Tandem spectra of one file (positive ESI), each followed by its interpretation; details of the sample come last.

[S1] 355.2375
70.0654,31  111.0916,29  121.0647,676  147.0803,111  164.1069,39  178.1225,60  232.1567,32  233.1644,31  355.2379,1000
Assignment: Ion C22H31N2O2+, likely [M+H]+ of C22H30N2O2; structure open. Retention time: 4.2 min.
Peak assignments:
355.2379 C22H31N2O2+ precursor
233.1644 C14H21N2O+
178.1225 C11H16NO+
164.1069 C10H14NO+
147.0803 C10H11O+
121.0647 C8H9O+
111.0916 C6H11N2+
70.0654 C4H8N+

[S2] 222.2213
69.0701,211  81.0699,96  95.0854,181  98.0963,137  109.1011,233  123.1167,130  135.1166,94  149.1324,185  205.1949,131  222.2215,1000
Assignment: Ion C15H28N+, likely [M+H]+ of C15H27N; structure open. Retention time: 4.2 min.
Peak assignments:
222.2215 C15H28N+ precursor
205.1949 C15H25+
149.1324 C11H17+
135.1166 C10H15+
123.1167 C9H15+
109.1011 C8H13+
98.0963 C6H12N+
95.0854 C7H11+
81.0699 C6H9+
69.0701 C5H9+

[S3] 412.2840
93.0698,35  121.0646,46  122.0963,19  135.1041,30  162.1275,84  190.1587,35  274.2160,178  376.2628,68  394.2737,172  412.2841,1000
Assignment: Ion formula C26H38NO3+; adduct and structure open. Retention time: 4.2 min.
Peak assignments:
412.2841 C26H38NO3+ precursor
394.2737 C26H36NO2+
376.2628 C26H34NO+
274.2160 C18H28NO+
190.1587 C13H20N+
162.1275 C11H16N+
135.1041 C9H13N+•
122.0963 C8H12N+
121.0646 C8H9O+
93.0698 C7H9+

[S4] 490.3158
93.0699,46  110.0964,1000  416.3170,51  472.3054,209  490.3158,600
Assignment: Ion formula C28H44NO6+; adduct and structure open. Retention time: 4.2 min.
Peak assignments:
490.3158 C28H44NO6+ precursor
472.3054 C28H42NO5+
110.0964 C7H12N+
93.0699 C7H9+

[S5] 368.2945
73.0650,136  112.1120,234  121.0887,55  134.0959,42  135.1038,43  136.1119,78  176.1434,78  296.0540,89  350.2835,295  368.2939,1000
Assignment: Tentative composition C25H38NO+. Retention time: 4.2 min.
Peak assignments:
368.2939 C25H38NO+ precursor
350.2835 C25H36N+
176.1434 C12H18N+
136.1119 C9H14N+
135.1038 C9H13N+•
134.0959 C9H12N+
121.0887 C8H11N+•
112.1120 C7H14N+
73.0650 C4H9O+

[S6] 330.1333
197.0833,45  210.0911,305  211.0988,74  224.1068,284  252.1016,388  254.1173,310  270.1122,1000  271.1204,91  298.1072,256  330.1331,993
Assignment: Ion formula C18H20NO5+; adduct and structure open. Retention time: 4.2 min.
Peak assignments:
330.1331 C18H20NO5+ precursor
298.1072 C17H16NO4+
270.1122 C16H16NO3+
254.1173 C16H16NO2+
252.1016 C16H14NO2+
224.1068 C15H14NO+
210.0911 C14H12NO+

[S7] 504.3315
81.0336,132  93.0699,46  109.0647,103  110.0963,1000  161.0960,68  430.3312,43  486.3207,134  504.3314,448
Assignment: Ion formula C29H46NO6+; adduct and structure open. Retention time: 4.3 min.
Peak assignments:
504.3314 C29H46NO6+ precursor
486.3207 C29H44NO5+
430.3312 C27H44NO3+
161.0960 C11H13O+
110.0963 C7H12N+
109.0647 C7H9O+
93.0699 C7H9+
81.0336 C5H5O+

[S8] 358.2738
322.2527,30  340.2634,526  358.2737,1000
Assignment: Ion formula C23H36NO2+; adduct and structure open. Retention time: 4.3 min.
Peak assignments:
358.2737 C23H36NO2+ precursor
340.2634 C23H34NO+
322.2527 C23H32N+

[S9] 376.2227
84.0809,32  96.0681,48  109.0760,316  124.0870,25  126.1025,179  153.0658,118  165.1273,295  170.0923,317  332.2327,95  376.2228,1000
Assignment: Ion C20H30N3O4+, likely [M+H]+ of C20H29N3O4; structure open. Retention time: 4.3 min.
Peak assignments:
376.2228 C20H30N3O4+ precursor
332.2327 C19H30N3O2+
170.0923 C7H12N3O2+
165.1273 C11H17O+
153.0658 C7H9N2O2+
126.1025 C6H12N3+
124.0870 C6H10N3+
109.0760 C6H9N2+
84.0809 C5H10N+
Ranked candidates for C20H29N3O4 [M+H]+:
CCCCCc1cc(C)c(CCC(=O)NC(Cc2cncn2C)C(=O)O)o1 (in silico): 0.14
CCCCc1oc(CCC(=O)NC(Cc2cncn2C)C(=O)O)c(C)c1C (in silico): 0.05
none of these: 0.81

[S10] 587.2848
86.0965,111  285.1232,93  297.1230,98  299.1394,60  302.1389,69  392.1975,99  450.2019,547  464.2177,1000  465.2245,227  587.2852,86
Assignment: Ion C33H39N4O6+, likely [M+H]+ of C33H38N4O6; structure open. Likely class: Tetrapyrroles and derivatives. Retention time: 4.3 min.
Peak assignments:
587.2852 C33H39N4O6+ precursor
465.2245 C26H31N3O5+•
464.2177 C26H30N3O5+
450.2019 C25H28N3O5+
392.1975 C23H26N3O3+
302.1389 C17H20NO4+
299.1394 C17H19N2O3+
297.1230 C17H17N2O3+
285.1232 C16H17N2O3+
86.0965 C5H12N+
Ranked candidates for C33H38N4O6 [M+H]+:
C=CC1=C(C)C(Cc2[nH]c(C=c3[nH]c(=CC4=NC(=O)C(C)C4=CC)c(C)c3CCC(=O)O)c(CCC(=O)O)c2C)NC1=O: 0.30
none of these: 0.70

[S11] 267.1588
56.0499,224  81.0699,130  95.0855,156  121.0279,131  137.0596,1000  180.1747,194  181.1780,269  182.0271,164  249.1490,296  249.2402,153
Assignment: Ion formula C15H23O4+; adduct and structure open. Retention time: 4.3 min.
Peak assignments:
249.1490 C15H21O3+
137.0596 C8H9O2+
121.0279 C7H5O2+
95.0855 C7H11+
81.0699 C6H9+

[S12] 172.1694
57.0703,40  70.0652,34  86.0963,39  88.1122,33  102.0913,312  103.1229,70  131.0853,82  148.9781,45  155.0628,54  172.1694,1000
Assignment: Ion C10H22NO+, likely [M+H]+ of C10H21NO; structure open. Retention time: 4.4 min.
Peak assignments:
172.1694 C10H22NO+ precursor
102.0913 C5H12NO+
88.1122 C5H14N+
86.0963 C5H12N+
70.0652 C4H8N+
57.0703 C4H9+

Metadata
Source given for the study: environmental samples
Acquired on: Q Exactive
Method: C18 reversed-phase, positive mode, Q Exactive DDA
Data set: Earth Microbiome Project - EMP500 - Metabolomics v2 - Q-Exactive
